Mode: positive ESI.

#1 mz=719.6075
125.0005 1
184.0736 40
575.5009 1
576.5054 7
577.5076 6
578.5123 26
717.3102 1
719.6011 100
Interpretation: sphingomyelin; SM 35:0;O2; C40H83N2O6P; [M+H]+. Observed at 6.3 min.
Peak assignments: 719.6011 C40H84N2O6P+ (precursor) | 184.0736 C5H15NO4P+

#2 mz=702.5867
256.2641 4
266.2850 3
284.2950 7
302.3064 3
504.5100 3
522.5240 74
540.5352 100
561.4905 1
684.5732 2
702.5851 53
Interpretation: Tentative: HexCer 34:0;O2 (C40H79NO8, [M+H]+). Observed at 6.4 min.
Peak assignments: 702.5851 C40H80NO8+ (precursor) | 540.5352 C34H70NO3+ | 522.5240 C34H68NO2+ | 284.2950 C18H38NO+ | 266.2850 C18H36N+ | 256.2641 C16H34NO+

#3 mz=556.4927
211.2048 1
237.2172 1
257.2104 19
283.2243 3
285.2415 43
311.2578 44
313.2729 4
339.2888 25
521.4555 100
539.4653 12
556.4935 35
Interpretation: diacylglycerol; DG 30:1; C33H62O5; [M+NH4]+. Observed at 6.8 min.
Peak assignments: 556.4935 C33H66NO5+ (precursor) | 539.4653 C33H63O5+ loss of NH3 | 521.4555 C33H61O4+ loss of H2O + NH3 | 339.2888 C21H39O3+ | 311.2578 C19H35O3+ | 285.2415 C17H33O3+ | 257.2104 C15H29O3+

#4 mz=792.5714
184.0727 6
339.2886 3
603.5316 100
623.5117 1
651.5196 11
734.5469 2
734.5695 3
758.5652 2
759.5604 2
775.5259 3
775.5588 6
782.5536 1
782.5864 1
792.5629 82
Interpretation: PG 36:2, C42H79O10P, [M+NH4]+; phosphatidylglycerol (or its isomer BMP) by its class-specific fragments. Observed at 6.2 min.
Peak assignments: 651.5196 C39H71O7+ | 603.5316 C39H71O4+

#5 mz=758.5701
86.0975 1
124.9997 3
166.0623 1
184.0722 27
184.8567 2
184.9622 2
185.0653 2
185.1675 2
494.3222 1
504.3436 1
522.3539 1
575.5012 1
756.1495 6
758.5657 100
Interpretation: Level 3: PC 34:2 | C42H80NO8P | [M+H]+. Observed at 6.3 min.
Peak assignments: 758.5657 C42H81NO8P+ (precursor) | 522.3539 C26H53NO7P+ | 184.0722 C5H15NO4P+ | 124.9997 C2H6O4P+ | 86.0975 C5H12N+

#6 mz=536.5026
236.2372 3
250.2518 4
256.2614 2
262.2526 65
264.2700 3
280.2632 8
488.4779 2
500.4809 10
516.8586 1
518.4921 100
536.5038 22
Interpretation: Likely formula C34H65NO3 ([M+H]+, ion C34H66NO3+). Likely class: Sphingolipids. Observed at 6.4 min.
Peak assignments: 536.5038 C34H66NO3+ (precursor) | 518.4921 C34H64NO2+ loss of H2O | 500.4809 C34H62NO+ loss of 2 H2O | 280.2632 C18H34NO+ | 262.2526 C18H32N+ | 250.2518 C17H32N+

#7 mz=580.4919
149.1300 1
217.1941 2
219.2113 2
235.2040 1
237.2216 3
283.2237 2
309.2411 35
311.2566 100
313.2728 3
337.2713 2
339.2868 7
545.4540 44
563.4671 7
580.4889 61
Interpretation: diacylglycerol; DG 16:1_16:2; C35H62O5; [M+NH4]+. Observed at 6.8 min.
Peak assignments: 580.4889 C35H66NO5+ (precursor) | 563.4671 C35H63O5+ loss of NH3 | 545.4540 C35H61O4+ loss of H2O + NH3 | 311.2566 C19H35O3+ | 309.2411 C19H33O3+

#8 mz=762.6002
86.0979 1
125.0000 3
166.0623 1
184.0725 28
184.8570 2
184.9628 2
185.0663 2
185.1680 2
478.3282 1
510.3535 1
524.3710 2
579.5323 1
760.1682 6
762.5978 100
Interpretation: [M+H]+ of PC 34:0, C42H84NO8P (rule-based lipid annotation). Only the total of carbons and double bonds is known. Observed at 7.1 min.
Peak assignments: 762.5978 C42H85NO8P+ (precursor) | 524.3710 C26H55NO7P+ | 184.0725 C5H15NO4P+ | 125.0000 C2H6O4P+

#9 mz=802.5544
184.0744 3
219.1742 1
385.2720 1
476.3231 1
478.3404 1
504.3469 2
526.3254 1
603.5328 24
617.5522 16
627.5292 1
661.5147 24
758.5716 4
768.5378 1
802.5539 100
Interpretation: [M+H]+ of PS 37:2, C43H80NO10P (rule-based lipid annotation). Observed at 6.3 min.
Peak assignments: 802.5539 C43H81NO10P+ (precursor) | 758.5716 C42H81NO8P+ loss of CO2 | 661.5147 C37H74O7P+ | 617.5522 C40H73O4+ | 603.5328 C39H71O4+ | 504.3469 C26H51NO6P+

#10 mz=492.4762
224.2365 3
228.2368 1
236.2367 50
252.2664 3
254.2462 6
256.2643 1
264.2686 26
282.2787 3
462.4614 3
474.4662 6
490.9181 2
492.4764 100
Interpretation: Level 3: Cer 32:1;O2 | C32H63NO3 | [M+H-H2O]+. Observed at 6.2 min.
Peak assignments: 492.4764 C32H62NO2+ (precursor) | 474.4662 C32H60NO+ loss of H2O | 282.2787 C18H36NO+ | 264.2686 C18H34N+ | 254.2462 C16H32NO+ | 236.2367 C16H30N+ | 224.2365 C15H30N+

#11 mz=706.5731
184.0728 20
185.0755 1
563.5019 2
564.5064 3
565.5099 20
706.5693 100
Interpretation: Lipid: PC O-31:0 (C39H80NO7P, [M+H]+). Observed at 6.5 min.
Peak assignments: 706.5693 C39H81NO7P+ (precursor) | 563.5019 C36H67O4+ | 184.0728 C5H15NO4P+

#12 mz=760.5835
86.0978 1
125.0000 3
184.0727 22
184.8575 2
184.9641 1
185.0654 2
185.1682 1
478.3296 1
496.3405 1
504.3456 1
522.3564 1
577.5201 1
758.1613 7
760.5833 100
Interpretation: Level 3: PC 34:1 | C42H82NO8P | [M+H]+. Observed at 6.6 min.
Peak assignments: 760.5833 C42H83NO8P+ (precursor) | 577.5201 C37H69O4+ | 522.3564 C26H53NO7P+ | 496.3405 C24H51NO7P+ | 184.0727 C5H15NO4P+ | 125.0000 C2H6O4P+

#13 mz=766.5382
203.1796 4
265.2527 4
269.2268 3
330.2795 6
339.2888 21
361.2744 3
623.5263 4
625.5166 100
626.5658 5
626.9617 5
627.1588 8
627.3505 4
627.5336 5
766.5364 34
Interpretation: Level 3: PE 38:5 | C43H76NO8P | [M+H]+. Only the total of carbons and double bonds is known. Observed at 6.4 min.
Peak assignments: 766.5364 C43H77NO8P+ (precursor) | 627.5336 C41H71O4+ | 339.2888 C21H39O3+ | 330.2795 C22H36NO+ | 203.1796 C15H23+

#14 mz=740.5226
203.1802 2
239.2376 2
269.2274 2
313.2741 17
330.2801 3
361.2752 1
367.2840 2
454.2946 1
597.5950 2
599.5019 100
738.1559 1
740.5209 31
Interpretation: PE 36:4, C41H74NO8P, [M+H]+; phosphatidylethanolamine by its class-specific fragments. Observed at 6.4 min.
Peak assignments: 740.5209 C41H75NO8P+ (precursor) | 599.5019 C39H67O4+ | 313.2741 C19H37O3+

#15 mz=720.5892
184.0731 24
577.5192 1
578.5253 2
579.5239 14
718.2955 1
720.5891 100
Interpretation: ether phosphatidylcholine; PC O-32:0; C40H82NO7P; [M+H]+. Observed at 6.9 min.
Peak assignments: 720.5891 C40H83NO7P+ (precursor) | 578.5253 C33H73NO4P+ | 577.5192 C37H69O4+ | 184.0731 C5H15NO4P+

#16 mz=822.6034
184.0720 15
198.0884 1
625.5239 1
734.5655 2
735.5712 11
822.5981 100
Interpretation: Likely formula C47H84NO8P ([M+H]+, ion C47H85NO8P+). Likely class: Glycerophospholipids. Observed at 6.5 min.
Peak assignments: 822.5981 C47H85NO8P+ (precursor) | 735.5712 C44H80O6P+ loss of C3H5NO2 | 198.0884 C6H17NO4P+ | 184.0720 C5H15NO4P+

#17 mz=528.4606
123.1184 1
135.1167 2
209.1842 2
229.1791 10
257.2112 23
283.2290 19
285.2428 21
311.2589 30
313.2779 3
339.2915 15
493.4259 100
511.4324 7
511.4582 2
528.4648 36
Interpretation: Lipid: DG 28:1 (C31H58O5, [M+NH4]+). Observed at 6.2 min.
Peak assignments: 528.4648 C31H62NO5+ (precursor) | 511.4324 C31H59O5+ loss of NH3 | 493.4259 C31H57O4+ loss of H2O + NH3 | 339.2915 C21H39O3+ | 311.2589 C19H35O3+ | 285.2428 C17H33O3+ | 283.2290 C20H29N+• | 257.2112 C15H29O3+ | 229.1791 C13H25O3+

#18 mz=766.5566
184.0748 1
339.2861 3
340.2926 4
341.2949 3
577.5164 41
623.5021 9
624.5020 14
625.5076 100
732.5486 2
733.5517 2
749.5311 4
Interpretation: phosphatidylglycerol (or its isomer BMP); PG 34:1; C40H77O10P; [M+NH4]+. Observed at 6.1 min.
Peak assignments: 749.5311 C40H78O10P+ loss of NH3 | 625.5076 C37H69O7+ | 623.5021 C34H72O7P+ | 577.5164 C37H69O4+

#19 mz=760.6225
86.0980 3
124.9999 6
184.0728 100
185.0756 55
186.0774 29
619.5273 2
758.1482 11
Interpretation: ether phosphatidylcholine; PC O-35:1; C43H86NO7P; [M+H]+. Observed at 6.2 min.
Peak assignments: 184.0728 C5H15NO4P+ | 124.9999 C2H6O4P+

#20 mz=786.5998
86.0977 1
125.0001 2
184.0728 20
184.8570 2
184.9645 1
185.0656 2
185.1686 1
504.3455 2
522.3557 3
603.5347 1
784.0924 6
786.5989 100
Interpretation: Fragments are those of a phosphatidylcholine. Mass fits PC 36:2, C44H84NO8P, as [M+H]+. Observed at 6.7 min.
Peak assignments: 786.5989 C44H85NO8P+ (precursor) | 603.5347 C39H71O4+ | 522.3557 C26H53NO7P+ | 504.3455 C26H51NO6P+ | 184.0728 C5H15NO4P+ | 125.0001 C2H6O4P+

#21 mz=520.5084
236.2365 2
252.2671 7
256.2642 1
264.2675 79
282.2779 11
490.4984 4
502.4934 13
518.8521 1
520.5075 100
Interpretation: Composition C34H66NO2+; not identified further. Observed at 6.8 min.
Peak assignments: 520.5075 C34H66NO2+ (precursor) | 490.4984 C33H64NO+ loss of CH2O | 282.2779 C18H36NO+ | 264.2675 C18H34N+ | 252.2671 C17H34N+

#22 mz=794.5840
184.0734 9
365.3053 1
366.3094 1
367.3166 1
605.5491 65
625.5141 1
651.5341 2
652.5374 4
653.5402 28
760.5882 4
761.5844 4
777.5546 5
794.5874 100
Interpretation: Level 3: PG 36:1 | C42H81O10P | [M+NH4]+. Observed at 6.6 min.
Peak assignments: 794.5874 C42H85NO10P+ (precursor) | 605.5491 C39H73O4+

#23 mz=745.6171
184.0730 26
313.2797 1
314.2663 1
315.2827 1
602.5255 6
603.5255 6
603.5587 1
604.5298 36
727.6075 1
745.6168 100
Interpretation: SM 37:1;O2, C42H85N2O6P, [M+H]+; sphingomyelin by its class-specific fragments. Observed at 6.7 min.
Peak assignments: 745.6168 C42H86N2O6P+ (precursor) | 602.5255 C35H73NO4P+ | 184.0730 C5H15NO4P+

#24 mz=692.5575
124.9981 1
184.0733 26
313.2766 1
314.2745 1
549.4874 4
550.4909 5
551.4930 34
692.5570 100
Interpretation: Lipid: PC O-30:0 (C38H78NO7P, [M+H]+). Observed at 6.3 min.
Peak assignments: 692.5570 C38H79NO7P+ (precursor) | 549.4874 C35H65O4+ | 184.0733 C5H15NO4P+

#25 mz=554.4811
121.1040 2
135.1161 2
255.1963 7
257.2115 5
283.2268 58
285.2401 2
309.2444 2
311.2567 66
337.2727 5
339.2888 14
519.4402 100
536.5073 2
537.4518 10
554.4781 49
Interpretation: Likely formula C33H60O5 ([M+NH4]+, ion C33H64NO5+). Observed at 6.4 min.
Peak assignments: 554.4781 C33H64NO5+ (precursor) | 537.4518 C33H61O5+ loss of NH3 | 519.4402 C33H59O4+ loss of H2O + NH3 | 339.2888 C21H39O3+ | 337.2727 C21H37O3+ | 311.2567 C19H35O3+ | 283.2268 C17H31O3+ | 257.2115 C15H29O3+ | 255.1963 C15H27O3+

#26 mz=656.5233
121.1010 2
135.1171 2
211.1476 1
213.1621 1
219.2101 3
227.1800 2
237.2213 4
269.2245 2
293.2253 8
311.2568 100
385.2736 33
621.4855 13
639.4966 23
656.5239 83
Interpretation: [M+NH4]+ of DG 16:1_22:6, C41H66O5 (rule-based lipid annotation). Observed at 7.0 min.
Peak assignments: 656.5239 C41H70NO5+ (precursor) | 639.4966 C41H67O5+ loss of NH3 | 621.4855 C41H65O4+ loss of H2O + NH3 | 385.2736 C25H37O3+ | 311.2568 C19H35O3+ | 293.2253 C22H29+

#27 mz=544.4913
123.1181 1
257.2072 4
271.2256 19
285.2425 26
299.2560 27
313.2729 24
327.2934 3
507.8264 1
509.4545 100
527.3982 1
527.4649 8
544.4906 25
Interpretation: diacylglycerol; DG 29:0; C32H62O5; [M+NH4]+. Observed at 7.0 min.
Peak assignments: 544.4906 C32H66NO5+ (precursor) | 527.4649 C32H63O5+ loss of NH3 | 509.4545 C32H61O4+ loss of H2O + NH3 | 313.2729 C19H37O3+ | 299.2560 C18H35O3+ | 285.2425 C17H33O3+ | 271.2256 C16H31O3+

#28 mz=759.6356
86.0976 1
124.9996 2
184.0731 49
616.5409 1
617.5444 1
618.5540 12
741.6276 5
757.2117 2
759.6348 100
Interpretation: SM 38:1;O2, C43H87N2O6P, [M+H]+; sphingomyelin by its class-specific fragments. Observed at 7.1 min.
Peak assignments: 759.6348 C43H88N2O6P+ (precursor) | 741.6276 C43H86N2O5P+ loss of H2O | 184.0731 C5H15NO4P+

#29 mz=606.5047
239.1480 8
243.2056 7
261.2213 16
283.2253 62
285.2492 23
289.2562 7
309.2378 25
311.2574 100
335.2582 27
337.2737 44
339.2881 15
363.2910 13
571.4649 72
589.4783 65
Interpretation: Likely formula C37H64O5 ([M+NH4]+, ion C37H68NO5+). Observed at 6.9 min.
Peak assignments: 363.2910 C23H39O3+ | 339.2881 C21H39O3+ | 337.2737 C21H37O3+ | 335.2582 C21H35O3+ | 311.2574 C19H35O3+ | 283.2253 C17H31O3+ | 261.2213 C18H29O+

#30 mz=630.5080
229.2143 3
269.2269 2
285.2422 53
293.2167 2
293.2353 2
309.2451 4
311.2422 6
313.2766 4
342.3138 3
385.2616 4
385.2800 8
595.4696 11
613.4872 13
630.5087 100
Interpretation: Tentative composition C39H68NO5+. Observed at 6.9 min.
Peak assignments: 630.5087 C39H68NO5+ (precursor) | 613.4872 C39H65O5+ loss of NH3 | 595.4696 C39H63O4+ loss of H2O + NH3 | 342.3138 C24H40N+ | 285.2422 C17H33O3+ | 269.2269 C20H29+

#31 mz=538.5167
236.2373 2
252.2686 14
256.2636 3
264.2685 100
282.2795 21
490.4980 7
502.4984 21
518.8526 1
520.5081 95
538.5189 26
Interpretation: Cer 18:1;O2/16:0, C34H67NO3, [M+H]+; ceramide by its class-specific fragments. Observed at 6.8 min.
Peak assignments: 538.5189 C34H68NO3+ (precursor) | 520.5081 C34H66NO2+ loss of H2O | 502.4984 C34H64NO+ loss of 2 H2O | 490.4980 C33H64NO+ loss of CH4O2 | 282.2795 C18H36NO+ | 264.2685 C18H34N+ | 252.2686 C17H34N+

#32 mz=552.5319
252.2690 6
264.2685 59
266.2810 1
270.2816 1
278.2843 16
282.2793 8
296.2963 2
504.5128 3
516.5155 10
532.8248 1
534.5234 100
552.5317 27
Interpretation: Fragments are those of a ceramide. Mass fits Cer 18:1;O2/17:0, C35H69NO3, as [M+H]+. Observed at 7.1 min.
Peak assignments: 552.5317 C35H70NO3+ (precursor) | 534.5234 C35H68NO2+ loss of H2O | 516.5155 C35H66NO+ loss of 2 H2O | 282.2793 C18H36NO+ | 278.2843 C19H36N+ | 264.2685 C18H34N+ | 252.2690 C17H34N+

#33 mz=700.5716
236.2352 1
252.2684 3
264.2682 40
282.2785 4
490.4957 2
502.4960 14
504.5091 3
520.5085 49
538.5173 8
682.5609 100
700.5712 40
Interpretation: hexosylceramide; HexCer 18:1;O2/16:0; C40H77NO8; [M+H]+. Observed at 6.2 min.
Peak assignments: 700.5712 C40H78NO8+ (precursor) | 682.5609 C40H76NO7+ loss of H2O | 538.5173 C34H68NO3+ | 520.5085 C34H66NO2+ | 502.4960 C34H64NO+ | 282.2785 C18H36NO+ | 264.2682 C18H34N+

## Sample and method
Source: Homo sapiens
Material: cultured hepatoma cells
Medium: delipidated serum DMEM
Genotype: PPP1R3B knockdown (shRNA 2640)
Strain: HuH-7 Lok
Treatment: oleic acid 200 uM
Time: 24 h
Method: positive mode QTOF lipidomics
Study: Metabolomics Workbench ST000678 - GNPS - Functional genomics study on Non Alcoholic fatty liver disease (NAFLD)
